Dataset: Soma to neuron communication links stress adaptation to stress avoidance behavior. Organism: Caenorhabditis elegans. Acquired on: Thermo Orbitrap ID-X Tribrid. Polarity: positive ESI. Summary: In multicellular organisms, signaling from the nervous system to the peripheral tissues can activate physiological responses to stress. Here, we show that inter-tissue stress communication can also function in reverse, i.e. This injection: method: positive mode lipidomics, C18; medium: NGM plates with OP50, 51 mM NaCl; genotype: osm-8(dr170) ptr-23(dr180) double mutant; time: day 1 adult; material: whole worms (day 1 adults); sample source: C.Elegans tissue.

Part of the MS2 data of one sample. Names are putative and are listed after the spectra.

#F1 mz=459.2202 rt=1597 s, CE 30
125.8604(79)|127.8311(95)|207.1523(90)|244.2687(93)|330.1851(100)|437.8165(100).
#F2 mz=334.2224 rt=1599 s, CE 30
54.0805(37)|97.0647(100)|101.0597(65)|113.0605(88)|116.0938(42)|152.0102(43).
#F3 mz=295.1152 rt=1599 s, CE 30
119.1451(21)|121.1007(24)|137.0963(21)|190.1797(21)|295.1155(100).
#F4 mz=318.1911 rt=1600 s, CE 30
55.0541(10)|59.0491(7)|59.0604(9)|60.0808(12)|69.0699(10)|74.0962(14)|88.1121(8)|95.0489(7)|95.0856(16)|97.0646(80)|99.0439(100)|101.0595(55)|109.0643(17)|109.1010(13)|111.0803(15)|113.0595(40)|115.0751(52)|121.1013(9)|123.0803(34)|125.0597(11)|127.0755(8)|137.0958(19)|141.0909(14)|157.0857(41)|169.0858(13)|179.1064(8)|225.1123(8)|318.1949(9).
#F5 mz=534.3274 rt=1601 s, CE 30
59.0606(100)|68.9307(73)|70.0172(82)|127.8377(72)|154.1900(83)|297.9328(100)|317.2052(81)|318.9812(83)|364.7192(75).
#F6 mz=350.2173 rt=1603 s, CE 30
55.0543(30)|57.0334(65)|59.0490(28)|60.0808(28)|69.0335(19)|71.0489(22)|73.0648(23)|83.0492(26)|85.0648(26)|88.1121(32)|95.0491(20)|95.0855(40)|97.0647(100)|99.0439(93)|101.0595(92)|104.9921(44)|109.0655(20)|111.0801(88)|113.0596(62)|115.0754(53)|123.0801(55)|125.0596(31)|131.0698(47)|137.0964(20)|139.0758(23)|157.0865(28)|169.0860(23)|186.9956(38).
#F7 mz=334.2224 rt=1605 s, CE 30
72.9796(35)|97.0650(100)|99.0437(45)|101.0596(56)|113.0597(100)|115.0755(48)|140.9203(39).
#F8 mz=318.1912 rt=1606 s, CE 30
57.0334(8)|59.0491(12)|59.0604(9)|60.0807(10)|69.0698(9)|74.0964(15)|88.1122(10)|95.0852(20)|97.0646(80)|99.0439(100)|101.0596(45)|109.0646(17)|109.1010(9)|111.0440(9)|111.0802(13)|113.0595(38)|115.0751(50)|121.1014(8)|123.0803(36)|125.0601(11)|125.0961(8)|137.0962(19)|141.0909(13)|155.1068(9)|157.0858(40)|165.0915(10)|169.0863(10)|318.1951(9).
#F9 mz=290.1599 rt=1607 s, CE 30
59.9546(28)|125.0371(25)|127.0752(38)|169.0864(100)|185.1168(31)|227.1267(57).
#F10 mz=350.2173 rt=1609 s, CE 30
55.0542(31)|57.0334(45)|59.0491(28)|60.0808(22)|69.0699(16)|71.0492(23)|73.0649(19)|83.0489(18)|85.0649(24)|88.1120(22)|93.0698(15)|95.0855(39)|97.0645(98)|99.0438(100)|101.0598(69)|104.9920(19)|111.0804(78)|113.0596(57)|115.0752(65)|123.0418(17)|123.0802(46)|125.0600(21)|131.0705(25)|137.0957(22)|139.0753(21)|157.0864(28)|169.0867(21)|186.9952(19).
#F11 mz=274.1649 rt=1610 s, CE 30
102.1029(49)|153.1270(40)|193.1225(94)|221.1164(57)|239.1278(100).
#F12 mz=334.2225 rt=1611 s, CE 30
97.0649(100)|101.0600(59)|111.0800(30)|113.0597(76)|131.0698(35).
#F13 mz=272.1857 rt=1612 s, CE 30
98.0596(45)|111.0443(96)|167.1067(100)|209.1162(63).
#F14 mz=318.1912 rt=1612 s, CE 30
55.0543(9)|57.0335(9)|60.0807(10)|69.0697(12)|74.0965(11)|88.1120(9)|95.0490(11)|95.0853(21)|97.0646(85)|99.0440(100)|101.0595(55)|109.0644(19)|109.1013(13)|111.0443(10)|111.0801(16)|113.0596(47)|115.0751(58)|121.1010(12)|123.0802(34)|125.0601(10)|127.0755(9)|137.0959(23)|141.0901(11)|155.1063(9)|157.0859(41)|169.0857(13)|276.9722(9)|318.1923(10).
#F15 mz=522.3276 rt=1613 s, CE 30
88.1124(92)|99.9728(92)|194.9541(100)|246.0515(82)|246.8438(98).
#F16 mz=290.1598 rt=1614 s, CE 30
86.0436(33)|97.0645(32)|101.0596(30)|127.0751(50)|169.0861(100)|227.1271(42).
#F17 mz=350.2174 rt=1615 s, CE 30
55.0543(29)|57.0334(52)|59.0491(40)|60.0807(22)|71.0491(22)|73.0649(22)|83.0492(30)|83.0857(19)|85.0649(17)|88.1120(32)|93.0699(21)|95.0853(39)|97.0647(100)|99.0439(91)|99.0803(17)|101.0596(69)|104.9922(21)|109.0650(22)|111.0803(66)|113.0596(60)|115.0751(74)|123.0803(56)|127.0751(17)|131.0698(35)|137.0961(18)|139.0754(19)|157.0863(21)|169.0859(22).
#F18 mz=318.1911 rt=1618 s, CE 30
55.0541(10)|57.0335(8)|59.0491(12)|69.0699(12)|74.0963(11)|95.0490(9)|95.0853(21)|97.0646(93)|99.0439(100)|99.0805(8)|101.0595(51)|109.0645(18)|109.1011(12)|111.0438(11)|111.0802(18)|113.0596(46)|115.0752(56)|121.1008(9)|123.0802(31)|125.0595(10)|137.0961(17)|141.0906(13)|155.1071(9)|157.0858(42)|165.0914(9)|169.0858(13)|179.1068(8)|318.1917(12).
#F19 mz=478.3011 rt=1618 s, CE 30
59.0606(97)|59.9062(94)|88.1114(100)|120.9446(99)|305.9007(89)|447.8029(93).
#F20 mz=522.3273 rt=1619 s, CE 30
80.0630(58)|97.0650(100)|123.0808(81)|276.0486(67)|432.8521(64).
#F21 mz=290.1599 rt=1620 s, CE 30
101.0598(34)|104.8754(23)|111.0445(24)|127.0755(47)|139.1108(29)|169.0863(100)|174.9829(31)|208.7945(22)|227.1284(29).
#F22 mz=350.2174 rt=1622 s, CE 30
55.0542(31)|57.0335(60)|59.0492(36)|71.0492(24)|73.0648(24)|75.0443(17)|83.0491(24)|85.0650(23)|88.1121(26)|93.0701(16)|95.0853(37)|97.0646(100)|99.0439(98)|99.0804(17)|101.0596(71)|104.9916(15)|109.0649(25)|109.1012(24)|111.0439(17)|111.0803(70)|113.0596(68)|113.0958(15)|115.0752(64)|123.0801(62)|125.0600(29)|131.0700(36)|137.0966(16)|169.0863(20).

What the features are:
F1 (459.2202): Not annotated.
F2 (334.2224): Composition C16H32NO6+; not identified further.
Peaks: 97.0647: C6H9O+ | 101.0597: C5H9O2+ | 113.0605: C6H9O2+
F3 (295.1152): Composition C13H20NaO6+; not identified further. This ion alone may not settle the call.
Peaks: 121.1007: C9H13+ | 137.0963: C9H13O+ | 295.1155: precursor
F4 (318.1911): Composition C15H28NO6+; not identified further. (p = 0.94).
Peaks: 55.0541: C4H7+ | 59.0491: C3H7O+ | 69.0699: C5H9+ | 95.0489: C6H7O+ | 95.0856: C7H11+ | 97.0646: C6H9O+ | 99.0439: C5H7O2+ | 101.0595: C5H9O2+ | 109.0643: C7H9O+ | 109.1010: C8H13+ | 111.0803: C7H11O+ | 113.0595: C6H9O2+ | 115.0751: C6H11O2+ | 121.1013: C9H13+ | 123.0803: C8H11O+ | 125.0597: C7H9O2+ | 127.0755: C7H11O2+ | 137.0958: C9H13O+ | 141.0909: C8H13O2+ | 157.0857: C8H13O3+ | 169.0858: C9H13O3+ | 225.1123: C12H17O4+ loss of C3H11NO2
F5 (534.3274): Unassigned.
F6 (350.2173): Composition C16H32NO7+; not identified further. (p = 1.00).
Peaks: 55.0543: C4H7+ | 57.0334: C3H5O+ | 59.0490: C3H7O+ | 69.0335: C4H5O+ | 71.0489: C4H7O+ | 73.0648: C4H9O+ | 83.0492: C5H7O+ | 85.0648: C5H9O+ | 95.0491: C6H7O+ | 95.0855: C7H11+ | 97.0647: C6H9O+ | 99.0439: C5H7O2+ | 101.0595: C5H9O2+ | 109.0655: C7H9O+ | 111.0801: C7H11O+ | 113.0596: C6H9O2+ | 115.0754: C6H11O2+ | 123.0801: C8H11O+ | 125.0596: C7H9O2+ | 131.0698: C6H11O3+ | 137.0964: C9H13O+ | 139.0758: C8H11O2+ | 157.0865: C8H13O3+ | 169.0860: C9H13O3+
F7 (334.2224): Best ion formula, uncertain: C16H32NO6+. (p = 0.76).
Peaks: 97.0650: C6H9O+ | 99.0437: C5H7O2+ | 101.0596: C5H9O2+ | 113.0597: C6H9O2+ | 115.0755: C6H11O2+
F8 (318.1912): Composition C15H28NO6+; not identified further.
Peaks: 57.0334: C3H5O+ | 59.0491: C3H7O+ | 69.0698: C5H9+ | 95.0852: C7H11+ | 97.0646: C6H9O+ | 99.0439: C5H7O2+ | 101.0596: C5H9O2+ | 109.0646: C7H9O+ | 109.1010: C8H13+ | 111.0440: C6H7O2+ | 111.0802: C7H11O+ | 113.0595: C6H9O2+ | 115.0751: C6H11O2+ | 121.1014: C9H13+ | 123.0803: C8H11O+ | 125.0601: C7H9O2+ | 125.0961: C8H13O+ | 137.0962: C9H13O+ | 141.0909: C8H13O2+ | 155.1068: C9H15O2+ | 157.0858: C8H13O3+ | 165.0915: C10H13O2+ | 169.0863: C9H13O3+
F9 (290.1599): Likely formula C13H20O6 ([M+NH4]+, ion C13H24NO6+).
Peaks: 127.0752: C7H11O2+ | 169.0864: C9H13O3+ | 185.1168: C10H17O3+ | 227.1267: C12H19O4+ loss of CH5NO2
F10 (350.2173): Composition C16H32NO7+; not identified further.
Peaks: 55.0542: C4H7+ | 57.0334: C3H5O+ | 59.0491: C3H7O+ | 69.0699: C5H9+ | 71.0492: C4H7O+ | 73.0649: C4H9O+ | 83.0489: C5H7O+ | 85.0649: C5H9O+ | 93.0698: C7H9+ | 95.0855: C7H11+ | 97.0645: C6H9O+ | 99.0438: C5H7O2+ | 101.0598: C5H9O2+ | 111.0804: C7H11O+ | 113.0596: C6H9O2+ | 115.0752: C6H11O2+ | 123.0802: C8H11O+ | 125.0600: C7H9O2+ | 131.0705: C6H11O3+ | 137.0957: C9H13O+ | 139.0753: C8H11O2+ | 157.0864: C8H13O3+
F11 (274.1649): Composition C13H24NO5+; not identified further.
Peaks: 153.1270: C10H17O+ | 193.1225: C12H17O2+ loss of CH7NO3 | 221.1164: C13H17O3+ loss of 2 H2O + NH3 | 239.1278: C13H19O4+ loss of H2O + NH3
F12 (334.2225): Composition C16H32NO6+; not identified further. (p = 0.95).
Peaks: 97.0649: C6H9O+ | 101.0600: C5H9O2+ | 111.0800: C7H11O+ | 113.0597: C6H9O2+ | 131.0698: C6H11O3+
F13 (272.1857): Composition C14H26NO4+; not identified further.
Peaks: 111.0443: C6H7O2+ | 167.1067: C10H15O2+ | 209.1162: C12H17O3+ loss of C2H9NO
F14 (318.1912): Likely formula C15H24O6 ([M+NH4]+, ion C15H28NO6+). (p = 0.91).
Peaks: 55.0543: C4H7+ | 57.0335: C3H5O+ | 69.0697: C5H9+ | 95.0490: C6H7O+ | 95.0853: C7H11+ | 97.0646: C6H9O+ | 99.0440: C5H7O2+ | 101.0595: C5H9O2+ | 109.0644: C7H9O+ | 109.1013: C8H13+ | 111.0443: C6H7O2+ | 111.0801: C7H11O+ | 113.0596: C6H9O2+ | 115.0751: C6H11O2+ | 121.1010: C9H13+ | 123.0802: C8H11O+ | 125.0601: C7H9O2+ | 127.0755: C7H11O2+ | 137.0959: C9H13O+ | 141.0901: C8H13O2+ | 155.1063: C9H15O2+ | 157.0859: C8H13O3+ | 169.0857: C9H13O3+ | 318.1923: precursor
F15 (522.3276): Unknown.
F16 (290.1598): Composition C13H24NO6+; not identified further. (p = 0.95).
Peaks: 97.0645: C6H9O+ | 101.0596: C5H9O2+ | 127.0751: C7H11O2+ | 169.0861: C9H13O3+ | 227.1271: C12H19O4+ loss of CH5NO2
F17 (350.2174): Composition C16H32NO7+; not identified further.
Peaks: 55.0543: C4H7+ | 57.0334: C3H5O+ | 59.0491: C3H7O+ | 71.0491: C4H7O+ | 73.0649: C4H9O+ | 83.0492: C5H7O+ | 83.0857: C6H11+ | 85.0649: C5H9O+ | 93.0699: C7H9+ | 95.0853: C7H11+ | 97.0647: C6H9O+ | 99.0439: C5H7O2+ | 99.0803: C6H11O+ | 101.0596: C5H9O2+ | 109.0650: C7H9O+ | 111.0803: C7H11O+ | 113.0596: C6H9O2+ | 115.0751: C6H11O2+ | 123.0803: C8H11O+ | 127.0751: C7H11O2+ | 131.0698: C6H11O3+ | 137.0961: C9H13O+ | 139.0754: C8H11O2+ | 157.0863: C8H13O3+ | 169.0859: C9H13O3+
F18 (318.1911): Composition C15H28NO6+; not identified further. (p = 0.94).
Peaks: 55.0541: C4H7+ | 57.0335: C3H5O+ | 59.0491: C3H7O+ | 69.0699: C5H9+ | 95.0490: C6H7O+ | 95.0853: C7H11+ | 97.0646: C6H9O+ | 99.0439: C5H7O2+ | 99.0805: C6H11O+ | 101.0595: C5H9O2+ | 109.0645: C7H9O+ | 109.1011: C8H13+ | 111.0438: C6H7O2+ | 111.0802: C7H11O+ | 113.0596: C6H9O2+ | 115.0752: C6H11O2+ | 121.1008: C9H13+ | 123.0802: C8H11O+ | 125.0595: C7H9O2+ | 137.0961: C9H13O+ | 141.0906: C8H13O2+ | 155.1071: C9H15O2+ | 157.0858: C8H13O3+ | 165.0914: C10H13O2+ | 169.0858: C9H13O3+ | 318.1917: precursor
F19 (478.3011): Unassigned.
F20 (522.3273): Not annotated.
F21 (290.1599): Composition C13H24NO6+; not identified further. (p = 0.95).
Peaks: 101.0598: C5H9O2+ | 111.0445: C6H7O2+ | 127.0755: C7H11O2+ | 139.1108: C9H15O+ | 169.0863: C9H13O3+
F22 (350.2174): Composition C16H32NO7+; not identified further. (p = 1.00).
Peaks: 55.0542: C4H7+ | 57.0335: C3H5O+ | 59.0492: C3H7O+ | 71.0492: C4H7O+ | 73.0648: C4H9O+ | 75.0443: C3H7O2+ | 83.0491: C5H7O+ | 85.0650: C5H9O+ | 93.0701: C7H9+ | 95.0853: C7H11+ | 97.0646: C6H9O+ | 99.0439: C5H7O2+ | 99.0804: C6H11O+ | 101.0596: C5H9O2+ | 109.0649: C7H9O+ | 109.1012: C8H13+ | 111.0439: C6H7O2+ | 111.0803: C7H11O+ | 113.0596: C6H9O2+ | 113.0958: C7H13O+ | 115.0752: C6H11O2+ | 123.0801: C8H11O+ | 125.0600: C7H9O2+ | 131.0700: C6H11O3+ | 137.0966: C9H13O+ | 169.0863: C9H13O3+
